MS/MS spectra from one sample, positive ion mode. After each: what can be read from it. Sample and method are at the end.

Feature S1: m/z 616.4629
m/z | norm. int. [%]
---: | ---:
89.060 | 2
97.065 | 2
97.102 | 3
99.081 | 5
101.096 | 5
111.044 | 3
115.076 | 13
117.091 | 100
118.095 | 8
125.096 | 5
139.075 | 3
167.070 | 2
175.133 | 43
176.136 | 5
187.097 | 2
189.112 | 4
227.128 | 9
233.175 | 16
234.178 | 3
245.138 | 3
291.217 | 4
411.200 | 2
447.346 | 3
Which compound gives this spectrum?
PPG (10), CC(O)COC(C)COC(C)COC(C)COC(C)COC(C)COC(C)COC(C)COC(C)COC(C)CO or a close isomer (C30H62O11, [M+NH4]+). Class: Organooxygen compounds. Retention 271 s.
Assigned peaks: m/z 99.081 C6H11O+; m/z 101.096 C6H13O+; m/z 115.076 C6H11O2+; m/z 117.091 C6H13O2+; m/z 125.096 C8H13O+; m/z 175.133 C9H19O3+; m/z 227.128 C12H19O4+; m/z 233.175 C12H25O4+; m/z 291.217 C15H31O5+
Ranked candidates for C30H62O11 [M+NH4]+: PPG (10), CC(O)COC(C)COC(C)COC(C)COC(C)COC(C)COC(C)COC(C)COC(C)COC(C)CO (0.47); CC(O)COC(C)COC(C)COC(C)COC(C)COCC(C)OCC(C)OCC(C)OCC(C)OCC(C)O (0.10); none of these (0.43)

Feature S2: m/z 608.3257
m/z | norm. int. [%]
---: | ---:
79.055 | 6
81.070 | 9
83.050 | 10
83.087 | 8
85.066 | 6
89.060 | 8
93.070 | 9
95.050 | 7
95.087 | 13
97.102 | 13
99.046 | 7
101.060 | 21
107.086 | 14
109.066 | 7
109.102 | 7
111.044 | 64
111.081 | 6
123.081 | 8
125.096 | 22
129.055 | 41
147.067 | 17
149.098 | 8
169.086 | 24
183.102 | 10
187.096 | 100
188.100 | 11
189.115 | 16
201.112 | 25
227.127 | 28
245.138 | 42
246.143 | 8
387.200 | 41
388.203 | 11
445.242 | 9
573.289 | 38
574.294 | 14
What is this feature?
Ion C28H50NO13+, likely [M+NH4]+ of C28H46O13; structure open. Retention 270 s.
Assigned peaks: m/z 79.055 C6H7+; m/z 81.070 C6H9+; m/z 83.050 C5H7O+; m/z 89.060 C4H9O2+; m/z 93.070 C7H9+; m/z 95.050 C6H7O+; m/z 97.102 C7H13+; m/z 101.060 C5H9O2+; m/z 107.086 C8H11+; m/z 109.102 C8H13+; m/z 111.044 C6H7O2+; m/z 111.081 C7H11O+; m/z 123.081 C8H11O+; m/z 125.096 C8H13O+; m/z 129.055 C6H9O3+; m/z 169.086 C9H13O3+; m/z 183.102 C10H15O3+; m/z 187.096 C9H15O4+; m/z 189.115 C12H15NO+•; m/z 201.112 C10H17O4+; m/z 227.127 C12H19O4+; m/z 245.138 C12H21O5+; m/z 445.242 C22H37O9+; m/z 573.289 C28H45O12+

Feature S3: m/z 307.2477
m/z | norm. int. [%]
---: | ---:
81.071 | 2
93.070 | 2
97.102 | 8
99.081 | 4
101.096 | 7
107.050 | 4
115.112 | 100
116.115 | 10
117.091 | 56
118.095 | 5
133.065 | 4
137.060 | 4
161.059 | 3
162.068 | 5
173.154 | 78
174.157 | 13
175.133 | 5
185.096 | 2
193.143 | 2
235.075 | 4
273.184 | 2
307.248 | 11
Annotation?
Ion C16H35O5+, likely [M+H]+ of C16H34O5; structure open. Class: Organooxygen compounds. Retention 270 s.
Assigned peaks: m/z 97.102 C7H13+; m/z 99.081 C6H11O+; m/z 101.096 C6H13O+; m/z 115.112 C7H15O+; m/z 117.091 C6H13O2+; m/z 173.154 C10H21O2+; m/z 175.133 C9H19O3+; m/z 307.248 C16H35O5+ (precursor)

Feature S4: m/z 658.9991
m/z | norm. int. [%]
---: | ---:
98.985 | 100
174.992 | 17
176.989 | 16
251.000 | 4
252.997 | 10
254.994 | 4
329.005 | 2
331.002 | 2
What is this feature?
Unknown. Retention 280 s.

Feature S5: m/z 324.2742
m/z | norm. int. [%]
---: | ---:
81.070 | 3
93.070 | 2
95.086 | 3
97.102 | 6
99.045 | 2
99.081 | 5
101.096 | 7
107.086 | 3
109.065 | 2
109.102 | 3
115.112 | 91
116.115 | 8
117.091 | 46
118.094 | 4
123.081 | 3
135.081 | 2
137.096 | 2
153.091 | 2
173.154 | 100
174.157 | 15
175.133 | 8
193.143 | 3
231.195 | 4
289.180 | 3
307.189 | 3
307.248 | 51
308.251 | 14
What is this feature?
Ion C16H38NO5+, likely [M+NH4]+ of C16H34O5; structure open. Class: Organooxygen compounds. Retention 272 s.
Assigned peaks: m/z 97.102 C7H13+; m/z 99.081 C6H11O+; m/z 101.096 C6H13O+; m/z 115.112 C7H15O+; m/z 117.091 C6H13O2+; m/z 173.154 C10H21O2+; m/z 175.133 C9H19O3+; m/z 231.195 C13H27O3+; m/z 307.248 C16H35O5+
Ranked candidates for C16H34O5 [M+NH4]+: CCCCOCC(C)OCC(C)OCC(C)OCC(C)O (0.45); 3-[3-[3-(3-butoxypropoxy)propoxy]propoxy]propan-1-ol, CCCCOCCCOCCCOCCCOCCCO (0.16); 2-[2-[2-(2-butoxypropoxy)propoxy]propoxy]propan-1-ol, CCCCOC(C)COC(C)COC(C)COC(C)CO (0.04); none of these (0.35)

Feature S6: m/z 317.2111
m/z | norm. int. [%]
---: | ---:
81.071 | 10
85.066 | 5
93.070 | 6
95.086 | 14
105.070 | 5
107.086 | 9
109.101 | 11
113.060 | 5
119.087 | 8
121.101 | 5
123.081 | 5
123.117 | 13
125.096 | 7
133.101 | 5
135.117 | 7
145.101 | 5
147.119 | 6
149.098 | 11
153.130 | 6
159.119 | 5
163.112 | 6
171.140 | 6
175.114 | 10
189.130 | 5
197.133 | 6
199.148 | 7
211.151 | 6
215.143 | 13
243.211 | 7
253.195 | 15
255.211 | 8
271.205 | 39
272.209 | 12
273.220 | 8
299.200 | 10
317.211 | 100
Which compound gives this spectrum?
The ion is C20H29O3+. Retention 272 s.
Assigned peaks: m/z 81.071 C6H9+; m/z 93.070 C7H9+; m/z 95.086 C7H11+; m/z 105.070 C8H9+; m/z 107.086 C8H11+; m/z 109.101 C8H13+; m/z 113.060 C6H9O2+; m/z 121.101 C9H13+; m/z 123.081 C8H11O+; m/z 123.117 C9H15+; m/z 125.096 C8H13O+; m/z 133.101 C10H13+; m/z 135.117 C10H15+; m/z 145.101 C11H13+; m/z 163.112 C11H15O+; m/z 197.133 C15H17+; m/z 199.148 C15H19+; m/z 215.143 C15H19O+; m/z 243.211 C18H27+; m/z 253.195 C19H25+; m/z 255.211 C19H27+; m/z 271.205 C19H27O+; m/z 299.200 C20H27O2+; m/z 317.211 C20H29O3+ (precursor)

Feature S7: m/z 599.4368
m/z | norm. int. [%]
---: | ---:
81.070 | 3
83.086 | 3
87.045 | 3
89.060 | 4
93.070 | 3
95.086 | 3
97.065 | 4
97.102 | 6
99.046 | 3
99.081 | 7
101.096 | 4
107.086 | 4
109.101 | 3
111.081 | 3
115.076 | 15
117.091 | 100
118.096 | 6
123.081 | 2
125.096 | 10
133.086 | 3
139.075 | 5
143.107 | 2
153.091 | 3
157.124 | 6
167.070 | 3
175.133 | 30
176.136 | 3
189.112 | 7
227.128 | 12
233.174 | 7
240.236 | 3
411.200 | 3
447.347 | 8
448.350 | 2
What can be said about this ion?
Ion formula probably C30H63O11+. Another ion of the same compound would help confirm this. Retention 270 s.
Assigned peaks: m/z 89.060 C4H9O2+; m/z 97.065 C6H9O+; m/z 97.102 C7H13+; m/z 99.081 C6H11O+; m/z 101.096 C6H13O+; m/z 115.076 C6H11O2+; m/z 117.091 C6H13O2+; m/z 125.096 C8H13O+; m/z 139.075 C8H11O2+; m/z 175.133 C9H19O3+; m/z 189.112 C9H17O4+; m/z 227.128 C12H19O4+; m/z 233.174 C12H25O4+

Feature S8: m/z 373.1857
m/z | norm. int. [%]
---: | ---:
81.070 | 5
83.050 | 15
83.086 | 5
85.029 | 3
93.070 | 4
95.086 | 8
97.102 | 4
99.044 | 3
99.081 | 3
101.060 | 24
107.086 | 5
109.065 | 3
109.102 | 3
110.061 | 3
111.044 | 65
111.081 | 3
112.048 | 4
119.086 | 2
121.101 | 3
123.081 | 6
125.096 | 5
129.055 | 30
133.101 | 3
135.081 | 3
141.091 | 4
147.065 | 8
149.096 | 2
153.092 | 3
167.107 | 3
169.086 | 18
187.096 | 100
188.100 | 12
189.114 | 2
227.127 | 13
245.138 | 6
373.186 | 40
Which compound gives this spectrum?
The ion is C18H29O8+. Retention 269 s.
Assigned peaks: m/z 81.070 C6H9+; m/z 83.050 C5H7O+; m/z 83.086 C6H11+; m/z 93.070 C7H9+; m/z 95.086 C7H11+; m/z 97.102 C7H13+; m/z 101.060 C5H9O2+; m/z 107.086 C8H11+; m/z 111.044 C6H7O2+; m/z 123.081 C8H11O+; m/z 125.096 C8H13O+; m/z 129.055 C6H9O3+; m/z 141.091 C8H13O2+; m/z 147.065 C6H11O4+; m/z 169.086 C9H13O3+; m/z 187.096 C9H15O4+; m/z 227.127 C12H19O4+; m/z 245.138 C12H21O5+; m/z 373.186 C18H29O8+ (precursor)

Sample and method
Source given for the study: Bike
Instrument: Q Exactive
Study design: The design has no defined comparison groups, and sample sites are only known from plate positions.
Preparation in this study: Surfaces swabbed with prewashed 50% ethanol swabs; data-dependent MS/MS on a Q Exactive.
Setting: bike and helmet surfaces
Material: swab of bike, helmet or lock surface
Extract: 50% ethanol swab
Data set: Wide MS Course Human Habitat Group 1
